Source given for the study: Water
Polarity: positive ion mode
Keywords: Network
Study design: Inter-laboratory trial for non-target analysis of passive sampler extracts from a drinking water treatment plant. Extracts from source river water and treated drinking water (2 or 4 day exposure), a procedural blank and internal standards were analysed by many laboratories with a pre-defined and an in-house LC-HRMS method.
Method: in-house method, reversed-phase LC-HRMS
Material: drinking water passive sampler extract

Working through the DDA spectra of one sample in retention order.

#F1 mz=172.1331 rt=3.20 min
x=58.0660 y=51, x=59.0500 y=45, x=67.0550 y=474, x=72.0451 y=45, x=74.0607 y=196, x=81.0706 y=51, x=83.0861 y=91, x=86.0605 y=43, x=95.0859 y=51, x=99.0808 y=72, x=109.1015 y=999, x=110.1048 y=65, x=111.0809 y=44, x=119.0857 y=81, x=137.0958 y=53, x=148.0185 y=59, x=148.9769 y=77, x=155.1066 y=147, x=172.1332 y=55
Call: Ion formula C9H18NO2+; adduct and structure open. Confidence 1.00.
Annotated peaks: 172.1332 = C9H18NO2+ (precursor); 155.1066 = C9H15O2+ (NH3 lost); 137.0958 = C9H13O+ (H2O + NH3 lost); 119.0857 = C9H11+ (2 H2O + NH3 lost); 111.0809 = C7H11O+ (C2H7NO lost); 109.1015 = C8H13+ (CH5NO2 lost); 99.0808 = C6H11O+ (C3H7NO lost); 95.0859 = C7H11+ (C2H7NO2 lost); 83.0861 = C6H11+ (C3H7NO2 lost); 81.0706 = C6H9+ (C3H9NO2 lost); 67.0550 = C5H7+; 59.0500 = C3H7O+

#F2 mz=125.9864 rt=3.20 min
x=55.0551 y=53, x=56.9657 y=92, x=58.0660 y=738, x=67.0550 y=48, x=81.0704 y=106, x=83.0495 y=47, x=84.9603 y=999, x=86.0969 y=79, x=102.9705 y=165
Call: No annotation.

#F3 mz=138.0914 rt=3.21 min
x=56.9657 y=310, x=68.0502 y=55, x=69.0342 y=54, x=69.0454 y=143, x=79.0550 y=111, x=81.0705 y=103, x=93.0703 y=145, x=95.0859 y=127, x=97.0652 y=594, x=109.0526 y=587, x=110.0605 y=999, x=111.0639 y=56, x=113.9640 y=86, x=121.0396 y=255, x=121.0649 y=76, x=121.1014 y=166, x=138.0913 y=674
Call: Ion formula C8H12NO+; adduct and structure open. Confidence 1.00.
Annotated peaks: 138.0913 = C8H12NO+ (precursor); 121.0649 = C8H9O+ (NH3 lost); 110.0605 = C6H8NO+ (C2H4 lost); 109.0526 = C6H7NO+•; 97.0652 = C6H9O+ (C2H3N lost); 95.0859 = C7H11+ (HNCO lost); 93.0703 = C7H9+ (CH3NO lost); 81.0705 = C6H9+ (C2H3NO lost); 79.0550 = C6H7+ (C2H5NO lost); 69.0342 = C4H5O+ (C4H7N lost); 68.0502 = C4H6N+ (C4H6O lost)

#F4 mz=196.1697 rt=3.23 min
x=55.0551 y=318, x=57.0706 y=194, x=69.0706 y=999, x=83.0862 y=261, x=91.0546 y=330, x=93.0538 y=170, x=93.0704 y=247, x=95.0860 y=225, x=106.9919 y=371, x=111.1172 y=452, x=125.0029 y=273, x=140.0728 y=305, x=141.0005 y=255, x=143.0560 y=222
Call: Ion formula C12H22NO+; adduct and structure open. Confidence 0.99.
Annotated peaks: 111.1172 = C8H15+ (C4H7NO lost); 95.0860 = C7H11+; 93.0704 = C7H9+; 91.0546 = C7H7+; 83.0862 = C6H11+; 69.0706 = C5H9+; 57.0706 = C4H9+; 55.0551 = C4H7+

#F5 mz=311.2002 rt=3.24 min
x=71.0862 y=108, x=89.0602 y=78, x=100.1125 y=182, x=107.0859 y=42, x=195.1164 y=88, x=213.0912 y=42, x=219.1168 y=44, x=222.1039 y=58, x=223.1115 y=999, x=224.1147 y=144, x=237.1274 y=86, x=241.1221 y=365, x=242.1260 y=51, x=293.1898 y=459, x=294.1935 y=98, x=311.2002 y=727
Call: Cannabinol, CCCCCc1cc(O)c2c(c1)OC(C)(C)c1ccc(C)cc1-2 or a close isomer (C21H26O2, [M+H]+). Confidence 0.97.
Annotated peaks: 311.2002 = C21H27O2+ (precursor); 293.1898 = C21H25O+ (H2O lost); 241.1221 = C16H17O2+ (C5H10 lost); 237.1274 = C17H17O+ (C4H10O lost); 223.1115 = C16H15O+ (C5H12O lost); 213.0912 = C14H13O2+ (C7H14 lost); 195.1164 = C15H15+; 107.0859 = C8H11+; 71.0862 = C5H11+
Possible structures for C21H26O2 [M+H]+ (probability): Cannabinol, CCCCCc1cc(O)c2c(c1)OC(C)(C)c1ccc(C)cc1-2 0.36; Cannabinodiol, C=C(C)c1ccc(C)cc1-c1c(O)cc(CCCCC)cc1O 0.05; 6,6,10-trimethyl-3-pentylbenzo[c]chromen-1-ol, CCCCCc1cc(O)c2c(c1)OC(C)(C)c1cccc(C)c1-2 0.04; none of these 0.55

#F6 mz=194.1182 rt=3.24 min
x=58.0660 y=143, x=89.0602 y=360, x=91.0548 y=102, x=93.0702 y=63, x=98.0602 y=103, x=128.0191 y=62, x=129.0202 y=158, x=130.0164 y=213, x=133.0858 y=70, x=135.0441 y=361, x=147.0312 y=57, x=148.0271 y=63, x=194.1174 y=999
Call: Likely formula C11H15NO2 ([M+H]+, ion C11H16NO2+). Confidence 0.91.
Annotated peaks: 194.1174 = C11H16NO2+ (precursor); 135.0441 = C8H7O2+ (C3H9N lost); 98.0602 = C5H8NO+ (C6H8O lost); 93.0702 = C7H9+; 91.0548 = C7H7+; 58.0660 = C3H8N+
Possible structures for C11H15NO2 [M+H]+ (probability): CNC(C)Cc1cccc(C(=O)O)c1 (in silico) 0.07; 1,3-Benzodioxolylbutanamine, CCC(N)Cc1ccc2c(c1)OCO2 0.04; none of these 0.89

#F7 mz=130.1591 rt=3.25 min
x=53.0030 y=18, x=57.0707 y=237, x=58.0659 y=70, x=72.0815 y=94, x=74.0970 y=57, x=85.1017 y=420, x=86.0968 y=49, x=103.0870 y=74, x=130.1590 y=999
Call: Ion formula C8H20N+; adduct and structure open. Confidence 0.97.
Annotated peaks: 130.1590 = C8H20N+ (precursor); 86.0968 = C5H12N+ (C3H8 lost); 85.1017 = C6H13+ (C2H7N lost); 74.0970 = C4H12N+ (C4H8 lost); 72.0815 = C4H10N+ (C4H10 lost); 58.0659 = C3H8N+ (C5H12 lost); 57.0707 = C4H9+ (C4H11N lost)

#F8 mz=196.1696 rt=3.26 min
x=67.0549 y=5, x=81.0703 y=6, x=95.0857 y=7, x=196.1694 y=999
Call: Ion formula C12H22NO+; adduct and structure open. Confidence 1.00.
Annotated peaks: 196.1694 = C12H22NO+ (precursor); 95.0857 = C7H11+; 81.0703 = C6H9+; 67.0549 = C5H7+

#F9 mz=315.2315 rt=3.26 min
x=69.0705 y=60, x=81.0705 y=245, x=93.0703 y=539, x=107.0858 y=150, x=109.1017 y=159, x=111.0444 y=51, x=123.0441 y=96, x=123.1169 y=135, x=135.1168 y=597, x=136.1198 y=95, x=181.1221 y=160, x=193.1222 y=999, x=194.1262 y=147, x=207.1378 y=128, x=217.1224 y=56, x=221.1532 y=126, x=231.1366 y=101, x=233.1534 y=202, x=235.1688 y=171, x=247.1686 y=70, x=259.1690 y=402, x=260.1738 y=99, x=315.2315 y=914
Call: Likely formula C21H30O2 ([M+H]+, ion C21H31O2+). Confidence 0.95.
Annotated peaks: 315.2315 = C21H31O2+ (precursor); 259.1690 = C17H23O2+ (C4H8 lost); 247.1686 = C16H23O2+ (C5H8 lost); 235.1688 = C15H23O2+ (C6H8 lost); 233.1534 = C15H21O2+ (C6H10 lost); 221.1532 = C14H21O2+ (C7H10 lost); 217.1224 = C14H17O2+ (C7H14 lost); 207.1378 = C13H19O2+; 193.1222 = C12H17O2+; 181.1221 = C11H17O2+; 135.1168 = C10H15+; 123.1169 = C9H15+; 123.0441 = C7H7O2+; 111.0444 = C6H7O2+; 109.1017 = C8H13+; 107.0858 = C8H11+; 93.0703 = C7H9+; 81.0705 = C6H9+; 69.0705 = C5H9+
Possible structures for C21H30O2 [M+H]+ (probability): delta9-Tetrahydrocannabinol, CCCCCc1cc(O)c2c(c1)OC(C)(C)C1CCC(C)=CC21 0.21; Cannabidiol, C=C(C)C1CCC(C)=CC1c1c(O)cc(CCCCC)cc1O 0.19; Isotetrahydrocannabinol, C=C(C)C1CCC2(C)CC1c1c(O)cc(CCCCC)cc1O2 0.04; C=C(C)C1CCC=C(C)C1c1c(O)cc(CCCCC)cc1O 0.04; CC=CC1CCC(C)=CC1c1c(O)cc(CCCCC)cc1O 0.04; none of these 0.48

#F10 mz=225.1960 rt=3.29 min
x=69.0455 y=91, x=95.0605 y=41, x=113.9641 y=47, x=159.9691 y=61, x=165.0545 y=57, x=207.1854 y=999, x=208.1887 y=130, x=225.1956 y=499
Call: Likely formula C13H24N2O ([M+H]+, ion C13H25N2O+). Confidence 0.95.
Annotated peaks: 225.1956 = C13H25N2O+ (precursor); 207.1854 = C13H23N2+ (H2O lost); 95.0605 = C5H7N2+; 69.0455 = C3H5N2+
Possible structures for C13H24N2O [M+H]+ (probability): 1-(1H-imidazol-2-yl)decan-1-ol, CCCCCCCCCC(O)c1ncc[nH]1 0.36; 1-(1H-imidazol-2-yl)decan-2-ol, CCCCCCCCC(O)Cc1ncc[nH]1 0.12; CCCCCCCCCC(O)c1cnc[nH]1 (in silico) 0.04; none of these 0.48

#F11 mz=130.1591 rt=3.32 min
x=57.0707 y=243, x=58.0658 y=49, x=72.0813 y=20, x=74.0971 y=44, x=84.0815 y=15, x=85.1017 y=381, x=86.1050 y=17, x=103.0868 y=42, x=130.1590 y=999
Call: Ion formula C8H20N+; adduct and structure open. Confidence 0.97.
Annotated peaks: 130.1590 = C8H20N+ (precursor); 85.1017 = C6H13+ (C2H7N lost); 74.0971 = C4H12N+ (C4H8 lost); 72.0813 = C4H10N+ (C4H10 lost); 58.0658 = C3H8N+ (C5H12 lost); 57.0707 = C4H9+ (C4H11N lost)

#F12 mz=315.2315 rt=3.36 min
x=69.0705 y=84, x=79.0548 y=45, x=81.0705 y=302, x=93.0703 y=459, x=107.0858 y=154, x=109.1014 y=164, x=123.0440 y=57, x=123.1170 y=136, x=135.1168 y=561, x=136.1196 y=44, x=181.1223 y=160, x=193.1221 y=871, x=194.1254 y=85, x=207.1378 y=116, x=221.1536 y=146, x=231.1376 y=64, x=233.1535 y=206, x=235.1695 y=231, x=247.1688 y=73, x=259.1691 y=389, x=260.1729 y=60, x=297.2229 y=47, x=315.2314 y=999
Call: Likely formula C21H30O2 ([M+H]+, ion C21H31O2+). Confidence 0.95.
Annotated peaks: 315.2314 = C21H31O2+ (precursor); 259.1691 = C17H23O2+ (C4H8 lost); 247.1688 = C16H23O2+ (C5H8 lost); 235.1695 = C15H23O2+ (C6H8 lost); 233.1535 = C15H21O2+ (C6H10 lost); 231.1376 = C15H19O2+ (C6H12 lost); 221.1536 = C14H21O2+ (C7H10 lost); 207.1378 = C13H19O2+; 193.1221 = C12H17O2+; 181.1223 = C11H17O2+; 135.1168 = C10H15+; 123.1170 = C9H15+; 123.0440 = C7H7O2+; 109.1014 = C8H13+; 107.0858 = C8H11+; 93.0703 = C7H9+; 81.0705 = C6H9+; 79.0548 = C6H7+; 69.0705 = C5H9+
Possible structures for C21H30O2 [M+H]+ (probability): delta9-Tetrahydrocannabinol, CCCCCc1cc(O)c2c(c1)OC(C)(C)C1CCC(C)=CC21 0.21; Cannabidiol, C=C(C)C1CCC(C)=CC1c1c(O)cc(CCCCC)cc1O 0.19; Isotetrahydrocannabinol, C=C(C)C1CCC2(C)CC1c1c(O)cc(CCCCC)cc1O2 0.04; C=C(C)C1CCC=C(C)C1c1c(O)cc(CCCCC)cc1O 0.04; CC=CC1CCC(C)=CC1c1c(O)cc(CCCCC)cc1O 0.04; none of these 0.48

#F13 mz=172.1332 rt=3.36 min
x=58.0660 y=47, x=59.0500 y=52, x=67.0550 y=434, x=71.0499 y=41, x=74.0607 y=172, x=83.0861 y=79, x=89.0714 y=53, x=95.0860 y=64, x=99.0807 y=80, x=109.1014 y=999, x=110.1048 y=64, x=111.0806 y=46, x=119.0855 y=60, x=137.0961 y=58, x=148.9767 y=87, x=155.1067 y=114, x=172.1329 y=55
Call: Ion formula C9H18NO2+; adduct and structure open. Confidence 1.00.
Annotated peaks: 172.1329 = C9H18NO2+ (precursor); 155.1067 = C9H15O2+ (NH3 lost); 137.0961 = C9H13O+ (H2O + NH3 lost); 119.0855 = C9H11+ (2 H2O + NH3 lost); 111.0806 = C7H11O+ (C2H7NO lost); 109.1014 = C8H13+ (CH5NO2 lost); 99.0807 = C6H11O+ (C3H7NO lost); 95.0860 = C7H11+ (C2H7NO2 lost); 83.0861 = C6H11+ (C3H7NO2 lost); 71.0499 = C4H7O+; 67.0550 = C5H7+; 59.0500 = C3H7O+

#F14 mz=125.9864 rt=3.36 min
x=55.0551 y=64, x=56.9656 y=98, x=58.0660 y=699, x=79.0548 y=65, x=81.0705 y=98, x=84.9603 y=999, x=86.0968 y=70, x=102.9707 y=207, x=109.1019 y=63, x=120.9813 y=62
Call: Not annotated.

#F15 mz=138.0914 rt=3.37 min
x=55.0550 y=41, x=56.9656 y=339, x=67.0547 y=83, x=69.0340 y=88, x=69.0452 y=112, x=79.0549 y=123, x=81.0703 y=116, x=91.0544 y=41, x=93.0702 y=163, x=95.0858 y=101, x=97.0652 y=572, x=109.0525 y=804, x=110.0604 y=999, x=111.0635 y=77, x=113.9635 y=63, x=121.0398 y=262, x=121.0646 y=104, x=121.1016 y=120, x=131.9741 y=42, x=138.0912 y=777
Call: Ion formula C8H12NO+; adduct and structure open. Confidence 1.00.
Annotated peaks: 138.0912 = C8H12NO+ (precursor); 121.0646 = C8H9O+ (NH3 lost); 110.0604 = C6H8NO+ (C2H4 lost); 109.0525 = C6H7NO+•; 97.0652 = C6H9O+ (C2H3N lost); 95.0858 = C7H11+ (HNCO lost); 93.0702 = C7H9+ (CH3NO lost); 91.0544 = C7H7+ (CH5NO lost); 81.0703 = C6H9+ (C2H3NO lost); 79.0549 = C6H7+ (C2H5NO lost); 69.0340 = C4H5O+ (C4H7N lost); 67.0547 = C5H7+ (C3H5NO lost); 55.0550 = C4H7+ (C4H5NO lost)

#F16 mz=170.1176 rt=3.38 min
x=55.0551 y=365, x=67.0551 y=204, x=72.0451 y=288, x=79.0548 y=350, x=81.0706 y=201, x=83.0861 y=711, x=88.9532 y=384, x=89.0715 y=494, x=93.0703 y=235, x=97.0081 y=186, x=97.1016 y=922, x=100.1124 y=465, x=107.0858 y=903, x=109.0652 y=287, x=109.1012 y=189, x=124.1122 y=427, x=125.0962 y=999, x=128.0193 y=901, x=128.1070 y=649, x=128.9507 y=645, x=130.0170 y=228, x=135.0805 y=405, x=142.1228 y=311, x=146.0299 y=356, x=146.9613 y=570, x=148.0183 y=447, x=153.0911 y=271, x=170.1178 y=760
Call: Ion formula C9H16NO2+; adduct and structure open. Confidence 0.99.
Annotated peaks: 170.1178 = C9H16NO2+ (precursor); 153.0911 = C9H13O2+ (NH3 lost); 142.1228 = C8H16NO+ (CO lost); 135.0805 = C9H11O+ (H2O + NH3 lost); 128.1070 = C7H14NO+ (C2H2O lost); 125.0962 = C8H13O+ (CH3NO lost); 124.1122 = C8H14N+ (CH2O2 lost); 109.1012 = C8H13+ (CH3NO2 lost); 109.0652 = C7H9O+ (C2H7NO lost); 107.0858 = C8H11+ (CH5NO2 lost); 100.1124 = C6H14N+ (C3H2O2 lost); 97.1016 = C7H13+ (C2H3NO2 lost); 93.0703 = C7H9+ (C2H7NO2 lost); 83.0861 = C6H11+ (C3H5NO2 lost); 81.0706 = C6H9+ (C3H7NO2 lost); 79.0548 = C6H7+ (C3H9NO2 lost); 72.0451 = C3H6NO+ (C6H10O lost); 67.0551 = C5H7+; 55.0551 = C4H7+

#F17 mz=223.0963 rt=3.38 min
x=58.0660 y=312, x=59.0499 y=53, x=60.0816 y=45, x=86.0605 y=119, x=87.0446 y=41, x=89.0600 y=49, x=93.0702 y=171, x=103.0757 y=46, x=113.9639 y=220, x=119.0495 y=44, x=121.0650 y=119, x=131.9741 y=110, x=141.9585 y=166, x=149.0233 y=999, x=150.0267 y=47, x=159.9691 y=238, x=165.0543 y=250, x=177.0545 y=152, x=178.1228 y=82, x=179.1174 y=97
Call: Likely formula C12H14O4 ([M+H]+, ion C12H15O4+). Confidence 0.98.
Annotated peaks: 177.0545 = C10H9O3+ (C2H6O lost); 165.0543 = C9H9O3+ (C3H6O lost); 149.0233 = C8H5O3+ (C4H10O lost); 121.0650 = C8H9O+; 119.0495 = C8H7O+; 103.0757 = C5H11O2+; 93.0702 = C7H9+; 89.0600 = C4H9O2+; 87.0446 = C4H7O2+; 59.0499 = C3H7O+
Possible structures for C12H14O4 [M+H]+ (probability): Diethyl phthalate, CCOC(=O)c1ccccc1C(=O)OCC 0.28; none of these 0.72

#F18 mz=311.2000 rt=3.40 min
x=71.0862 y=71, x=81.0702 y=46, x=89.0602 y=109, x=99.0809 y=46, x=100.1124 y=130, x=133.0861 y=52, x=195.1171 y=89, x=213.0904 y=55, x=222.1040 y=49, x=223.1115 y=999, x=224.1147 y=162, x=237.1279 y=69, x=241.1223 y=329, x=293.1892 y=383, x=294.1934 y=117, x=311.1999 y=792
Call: Cannabinol, CCCCCc1cc(O)c2c(c1)OC(C)(C)c1ccc(C)cc1-2 or a close isomer (C21H26O2, [M+H]+). Confidence 0.97.
Annotated peaks: 311.1999 = C21H27O2+ (precursor); 293.1892 = C21H25O+ (H2O lost); 241.1223 = C16H17O2+ (C5H10 lost); 237.1279 = C17H17O+ (C4H10O lost); 223.1115 = C16H15O+ (C5H12O lost); 213.0904 = C14H13O2+ (C7H14 lost); 195.1171 = C15H15+; 99.0809 = C6H11O+; 81.0702 = C6H9+; 71.0862 = C5H11+
Possible structures for C21H26O2 [M+H]+ (probability): Cannabinol, CCCCCc1cc(O)c2c(c1)OC(C)(C)c1ccc(C)cc1-2 0.36; Cannabinodiol, C=C(C)c1ccc(C)cc1-c1c(O)cc(CCCCC)cc1O 0.05; 6,6,10-trimethyl-3-pentylbenzo[c]chromen-1-ol, CCCCCc1cc(O)c2c(c1)OC(C)(C)c1cccc(C)c1-2 0.04; none of these 0.55

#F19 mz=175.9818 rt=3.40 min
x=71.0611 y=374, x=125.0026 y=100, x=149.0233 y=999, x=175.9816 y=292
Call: No confident match or formula.

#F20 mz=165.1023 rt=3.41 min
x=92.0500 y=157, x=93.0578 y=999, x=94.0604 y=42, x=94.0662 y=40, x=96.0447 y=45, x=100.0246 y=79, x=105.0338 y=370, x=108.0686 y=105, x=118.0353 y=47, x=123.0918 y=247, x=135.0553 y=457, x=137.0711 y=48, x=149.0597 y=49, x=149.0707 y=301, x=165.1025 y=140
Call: Likely formula C9H12N2O ([M+H]+, ion C9H13N2O+). Confidence 0.94.
Annotated peaks: 165.1025 = C9H13N2O+ (precursor); 149.0707 = C8H9N2O+ (CH4 lost); 137.0711 = C7H9N2O+ (C2H4 lost); 135.0553 = C7H7N2O+ (C2H6 lost); 123.0918 = C7H11N2+ (C2H2O lost); 108.0686 = C6H8N2+•; 105.0338 = C7H5O+ (C2H8N2 lost); 96.0447 = C5H6NO+ (C4H7N lost); 93.0578 = C6H7N+•; 92.0500 = C6H6N+ (C3H7NO lost)
